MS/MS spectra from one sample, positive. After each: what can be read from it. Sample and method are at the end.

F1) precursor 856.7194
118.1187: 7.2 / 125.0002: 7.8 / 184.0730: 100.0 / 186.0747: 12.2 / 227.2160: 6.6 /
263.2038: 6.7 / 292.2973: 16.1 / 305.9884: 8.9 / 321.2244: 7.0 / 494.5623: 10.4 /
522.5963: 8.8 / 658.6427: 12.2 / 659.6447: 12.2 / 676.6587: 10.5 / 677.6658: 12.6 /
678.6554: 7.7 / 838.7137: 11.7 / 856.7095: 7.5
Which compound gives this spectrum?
Lipid: PC O-42:2 (C50H98NO7P, [M+H]+). Retention time: 564 s.
Fragment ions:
856.7095: C50H99NO7P+ (precursor)
678.6554: C47H84NO+
676.6587: C44H86NO3+
522.5963: C36H76N+
494.5623: C34H72N+
125.0002: C2H6O4P+

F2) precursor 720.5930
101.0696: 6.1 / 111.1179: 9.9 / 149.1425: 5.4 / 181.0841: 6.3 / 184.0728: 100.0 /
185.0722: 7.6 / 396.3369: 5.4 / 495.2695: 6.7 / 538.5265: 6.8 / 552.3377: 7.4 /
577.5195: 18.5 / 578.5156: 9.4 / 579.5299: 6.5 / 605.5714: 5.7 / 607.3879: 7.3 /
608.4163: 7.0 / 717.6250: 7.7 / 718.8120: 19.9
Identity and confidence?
ether phosphatidylcholine; PC O-32:0; C40H82NO7P; [M+H]+. Retention time: 675 s.
Fragment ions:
577.5195: C37H69O4+

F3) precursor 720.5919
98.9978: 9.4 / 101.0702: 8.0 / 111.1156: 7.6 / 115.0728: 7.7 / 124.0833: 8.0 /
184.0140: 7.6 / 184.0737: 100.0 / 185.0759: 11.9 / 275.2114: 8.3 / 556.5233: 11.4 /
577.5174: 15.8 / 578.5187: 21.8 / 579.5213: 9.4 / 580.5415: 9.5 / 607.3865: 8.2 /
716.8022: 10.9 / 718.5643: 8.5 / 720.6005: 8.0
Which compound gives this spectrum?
[M+H]+ of PC O-32:0, C40H82NO7P (rule-based lipid annotation). Retention time: 677 s.
Fragment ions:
577.5174: C37H69O4+

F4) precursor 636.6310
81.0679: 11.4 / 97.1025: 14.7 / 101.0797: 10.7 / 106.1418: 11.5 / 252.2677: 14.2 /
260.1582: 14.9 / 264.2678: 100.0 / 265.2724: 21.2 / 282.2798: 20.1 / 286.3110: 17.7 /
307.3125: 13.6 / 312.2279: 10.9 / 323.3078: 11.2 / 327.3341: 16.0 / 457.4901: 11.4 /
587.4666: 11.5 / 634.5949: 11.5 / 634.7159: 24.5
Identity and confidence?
Level 3: Cer 18:1;O2/23:0 | C41H81NO3 | [M+H]+. Double-bond positions are not determined. Retention time: 683 s.
Fragment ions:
286.3110: C18H40NO+
282.2798: C18H36NO+
264.2678: C18H34N+
252.2677: C17H34N+

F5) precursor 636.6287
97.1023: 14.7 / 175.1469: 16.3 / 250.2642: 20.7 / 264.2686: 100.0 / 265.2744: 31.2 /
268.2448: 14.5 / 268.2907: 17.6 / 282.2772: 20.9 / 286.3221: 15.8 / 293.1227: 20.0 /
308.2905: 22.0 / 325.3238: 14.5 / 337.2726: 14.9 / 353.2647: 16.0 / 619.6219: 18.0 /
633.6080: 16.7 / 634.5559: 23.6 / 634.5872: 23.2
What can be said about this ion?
Head-group and chain ions give ceramide: Cer 18:1;O2/23:0, C41H81NO3, [M+H]+. Retention time: 685 s.
Fragment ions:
337.2726: C21H37O3+
282.2772: C18H36NO+
264.2686: C18H34N+
175.1469: C13H19+

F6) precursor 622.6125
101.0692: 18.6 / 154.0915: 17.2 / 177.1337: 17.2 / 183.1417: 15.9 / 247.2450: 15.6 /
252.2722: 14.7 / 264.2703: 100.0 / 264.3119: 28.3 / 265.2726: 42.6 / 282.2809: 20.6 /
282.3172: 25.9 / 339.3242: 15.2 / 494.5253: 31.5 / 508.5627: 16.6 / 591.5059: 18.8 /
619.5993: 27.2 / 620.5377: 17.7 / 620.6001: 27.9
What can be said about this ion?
Cer 18:1;O2/22:0, C40H79NO3, [M+H]+; ceramide by its class-specific fragments. Retention time: 751 s.
Fragment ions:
339.3242: C22H43O2+

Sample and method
Study organism: Pseudomonas aeruginosa group
Mass spectrometer: maXis
Material: sputum culture in artificial CF medium
Health: cystic fibrosis
Setting: pH 8.5
Study: WinCF pH Experiments
